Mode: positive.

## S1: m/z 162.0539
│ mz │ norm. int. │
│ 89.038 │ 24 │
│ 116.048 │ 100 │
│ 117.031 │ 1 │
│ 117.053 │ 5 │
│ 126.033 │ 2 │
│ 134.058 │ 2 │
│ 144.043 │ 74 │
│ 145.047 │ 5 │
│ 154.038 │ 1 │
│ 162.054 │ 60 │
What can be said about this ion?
C9H8NO2+; most likely C9H7NO2 as [M+H]+. No structure assigned. Confidence 0.98. RT 2.5 min.
Structure candidates for C9H7NO2 [M+H]+, most likely first: 2,4-Quinolinediol, Oc1cc(O)c2ccccc2n1: 0.21; 2,8-Quinolinediol, O=c1ccc2cccc(O)c2[nH]1: 0.06; quinoline-2,6-diol, Oc1ccc2nc(O)ccc2c1: 0.04; 7-hydroxy-1H-quinolin-2-one, O=c1ccc2ccc(O)cc2[nH]1: 0.04; something else: 0.65

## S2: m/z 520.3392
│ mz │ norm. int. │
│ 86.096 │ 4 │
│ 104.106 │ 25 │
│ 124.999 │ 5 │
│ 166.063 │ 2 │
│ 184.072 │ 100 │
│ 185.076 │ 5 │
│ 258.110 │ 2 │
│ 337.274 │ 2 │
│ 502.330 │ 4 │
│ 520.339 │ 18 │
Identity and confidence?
lysophosphatidylcholine; LPC 18:2; C26H50NO7P; [M+H]+. The chain is known only by its carbons and double bonds. RT 6.3 min.

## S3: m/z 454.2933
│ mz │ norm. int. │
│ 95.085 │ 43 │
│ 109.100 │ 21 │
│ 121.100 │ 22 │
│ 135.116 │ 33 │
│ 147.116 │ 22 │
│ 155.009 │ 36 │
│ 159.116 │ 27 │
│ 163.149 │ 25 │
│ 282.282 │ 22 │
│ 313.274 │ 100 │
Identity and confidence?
[M+H]+ of LPE 16:0, C21H44NO7P (rule-based lipid annotation). RT 6.4 min.

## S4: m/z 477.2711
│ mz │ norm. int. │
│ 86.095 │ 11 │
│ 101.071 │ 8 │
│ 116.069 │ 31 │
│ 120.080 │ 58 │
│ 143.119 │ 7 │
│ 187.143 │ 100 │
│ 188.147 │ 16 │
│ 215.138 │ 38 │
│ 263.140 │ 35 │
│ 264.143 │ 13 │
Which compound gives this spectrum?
C24H37N4O6+; most likely C24H36N4O6 as [M+H]+. No structure assigned. Confidence 0.95. RT 3.4 min.
Structure candidates for C24H36N4O6 [M+H]+, most likely first: CCC(C)C(NC(=O)C(N)C(C)O)C(=O)NC(Cc1ccccc1)C(=O)N1CCCC1C(=O)O (in silico): 0.13; CC(C)CC(NC(=O)C(N)C(C)O)C(=O)NC(Cc1ccccc1)C(=O)N1CCCC1C(=O)O (in silico): 0.08; something else: 0.79

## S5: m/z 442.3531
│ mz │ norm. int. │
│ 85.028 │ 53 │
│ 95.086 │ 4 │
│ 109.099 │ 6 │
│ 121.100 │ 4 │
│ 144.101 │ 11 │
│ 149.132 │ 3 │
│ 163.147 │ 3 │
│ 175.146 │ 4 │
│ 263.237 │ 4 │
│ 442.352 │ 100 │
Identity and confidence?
Level 3: CAR 18:1;O | C25H47NO5 | [M+H]+. RT 5.5 min.

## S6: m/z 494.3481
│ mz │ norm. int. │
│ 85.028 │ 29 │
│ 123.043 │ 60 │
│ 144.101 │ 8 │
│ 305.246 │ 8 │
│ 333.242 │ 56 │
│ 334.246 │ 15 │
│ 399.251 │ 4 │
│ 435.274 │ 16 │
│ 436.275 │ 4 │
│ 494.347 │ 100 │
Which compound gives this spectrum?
Fragments are those of a acylcarnitine. Mass fits CAR 21:4;O2, C28H47NO6, as [M+H]+. RT 5.5 min.

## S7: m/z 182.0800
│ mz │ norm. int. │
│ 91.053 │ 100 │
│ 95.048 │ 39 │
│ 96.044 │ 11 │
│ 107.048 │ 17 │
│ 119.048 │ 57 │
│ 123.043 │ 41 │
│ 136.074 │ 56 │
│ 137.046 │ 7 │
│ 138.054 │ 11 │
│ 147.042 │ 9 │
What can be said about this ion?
C9H11NO3, seen as [M+H]+. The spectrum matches Tyrosine, NC(Cc1ccc(O)cc1)C(=O)O (MSI level 2). RT 0.3 min.

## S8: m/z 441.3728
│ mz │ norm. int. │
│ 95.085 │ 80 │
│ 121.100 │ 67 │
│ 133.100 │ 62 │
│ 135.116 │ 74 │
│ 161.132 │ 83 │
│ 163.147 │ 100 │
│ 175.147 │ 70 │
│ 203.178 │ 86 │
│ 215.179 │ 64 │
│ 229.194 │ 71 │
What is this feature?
Neutral formula C30H48O2 ([M+H]+); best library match Soyaspongenol C, SMILES CC1(C)C=CC2(C)CCC3(C)C(=CCC4C5(C)CCC(O)C(C)(CO)C5CCC43C)C2C1. RT 7.3 min.

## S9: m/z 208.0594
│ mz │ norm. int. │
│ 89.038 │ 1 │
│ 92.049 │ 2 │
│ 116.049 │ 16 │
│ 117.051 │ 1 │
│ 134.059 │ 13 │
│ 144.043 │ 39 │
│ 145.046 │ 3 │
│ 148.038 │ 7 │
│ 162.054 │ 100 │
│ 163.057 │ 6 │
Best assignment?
C10H10NO4+; most likely C10H9NO4 as [M+H]+. No structure assigned. Likely class: Indoles and derivatives. Confidence 1.00. RT 1.6 min.
Structure candidates for C10H9NO4 [M+H]+, most likely first: 2-(7-hydroxy-2-oxo-1,3-dihydroindol-3-yl)acetic acid, O=C(O)CC1C(=O)Nc2c(O)cccc21: 0.14; 2-(6-hydroxy-2-oxo-1,3-dihydroindol-3-yl)acetic acid, O=C(O)CC1C(=O)Nc2cc(O)ccc21: 0.05; 2-(5-hydroxy-2-oxo-1,3-dihydroindol-3-yl)acetic acid, O=C(O)CC1C(=O)Nc2ccc(O)cc21 (in silico): 0.03; something else: 0.78

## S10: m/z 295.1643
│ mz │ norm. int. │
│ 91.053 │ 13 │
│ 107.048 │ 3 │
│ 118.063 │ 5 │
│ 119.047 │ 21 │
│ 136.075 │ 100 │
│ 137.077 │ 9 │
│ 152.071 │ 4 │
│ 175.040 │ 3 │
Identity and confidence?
H-Tyr-Leu-OH, CC(C)CC(NC(=O)C(N)Cc1ccc(O)cc1)C(=O)O or a close isomer (C15H22N2O4, [M+H]+). Confidence 0.95. RT 1.9 min.
Structure candidates for C15H22N2O4 [M+H]+, most likely first: H-Tyr-Leu-OH, CC(C)CC(NC(=O)C(N)Cc1ccc(O)cc1)C(=O)O: 0.41; H-Tyr-Ile-OH, CCC(C)C(NC(=O)C(N)Cc1ccc(O)cc1)C(=O)O: 0.09; something else: 0.50

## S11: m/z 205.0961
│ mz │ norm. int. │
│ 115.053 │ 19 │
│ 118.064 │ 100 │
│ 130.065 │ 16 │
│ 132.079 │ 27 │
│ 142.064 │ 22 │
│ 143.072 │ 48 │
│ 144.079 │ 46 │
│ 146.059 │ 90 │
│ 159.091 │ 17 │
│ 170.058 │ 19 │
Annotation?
[M+H]+, C11H12N2O2, NC(Cc1c[nH]c2ccccc12)C(=O)O, Tryptophan [level 2]. RT 0.9 min.

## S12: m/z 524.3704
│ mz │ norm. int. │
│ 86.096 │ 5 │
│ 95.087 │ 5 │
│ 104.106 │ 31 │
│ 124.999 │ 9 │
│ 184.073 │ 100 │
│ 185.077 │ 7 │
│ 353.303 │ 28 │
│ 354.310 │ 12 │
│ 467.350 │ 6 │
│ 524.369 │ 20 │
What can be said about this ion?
LPC 18:0, C26H54NO7P, [M+H]+; lysophosphatidylcholine by its class-specific fragments. RT 7.2 min.

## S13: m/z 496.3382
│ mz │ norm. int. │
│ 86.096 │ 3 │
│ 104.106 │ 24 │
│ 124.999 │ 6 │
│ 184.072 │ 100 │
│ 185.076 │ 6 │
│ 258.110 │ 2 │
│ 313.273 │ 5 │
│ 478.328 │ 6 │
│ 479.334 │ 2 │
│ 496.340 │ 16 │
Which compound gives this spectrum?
Fragments are those of a lysophosphatidylcholine. Mass fits LPC 16:0, C24H50NO7P, as [M+H]+. Branching and the place of the chain on the backbone are not determined. RT 6.5 min.

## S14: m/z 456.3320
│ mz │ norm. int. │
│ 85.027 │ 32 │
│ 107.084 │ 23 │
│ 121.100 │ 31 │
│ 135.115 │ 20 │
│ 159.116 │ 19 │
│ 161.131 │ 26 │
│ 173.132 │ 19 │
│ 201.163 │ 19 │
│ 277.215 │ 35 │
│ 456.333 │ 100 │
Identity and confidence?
Level 3: CAR 18:2;O2 | C25H45NO6 | [M+H]+. RT 5.4 min.

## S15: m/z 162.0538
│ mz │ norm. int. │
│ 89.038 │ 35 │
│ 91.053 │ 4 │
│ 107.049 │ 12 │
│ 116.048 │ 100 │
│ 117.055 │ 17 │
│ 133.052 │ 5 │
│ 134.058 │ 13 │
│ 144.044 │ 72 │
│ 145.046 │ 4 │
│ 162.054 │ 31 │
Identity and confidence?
Composition C9H8NO2+; not identified further. Possibly formed in the source. Confidence 1.00. RT 1.5 min.

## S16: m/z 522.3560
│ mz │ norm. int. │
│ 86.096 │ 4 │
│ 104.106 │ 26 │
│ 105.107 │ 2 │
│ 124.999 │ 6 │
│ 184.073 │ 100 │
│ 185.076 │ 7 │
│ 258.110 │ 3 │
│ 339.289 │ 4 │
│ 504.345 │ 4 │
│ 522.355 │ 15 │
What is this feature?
LPC 18:1, C26H52NO7P, [M+H]+; lysophosphatidylcholine by its class-specific fragments. RT 6.7 min.

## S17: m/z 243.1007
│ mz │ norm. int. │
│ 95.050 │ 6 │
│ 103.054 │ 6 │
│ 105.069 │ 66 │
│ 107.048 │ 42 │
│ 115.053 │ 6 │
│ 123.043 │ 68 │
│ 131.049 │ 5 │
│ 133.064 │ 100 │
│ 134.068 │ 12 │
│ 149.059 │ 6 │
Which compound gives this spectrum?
Level 2: Equol | C15H14O3 | [M+H]+ | Oc1ccc(C2COc3cc(O)ccc3C2)cc1. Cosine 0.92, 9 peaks. RT 4.3 min.

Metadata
Organism or sample type: Mus musculus
Acquired on: maXis
Method: C18 reverse phase, positive ESI, Bruker maXis Impact
Treatment: Salmonella infection
Extract: 50% methanol
Time: day 10
Health: healthy
Material: feces
Sex: male
Title: SEED - Mouse Fecal Samples
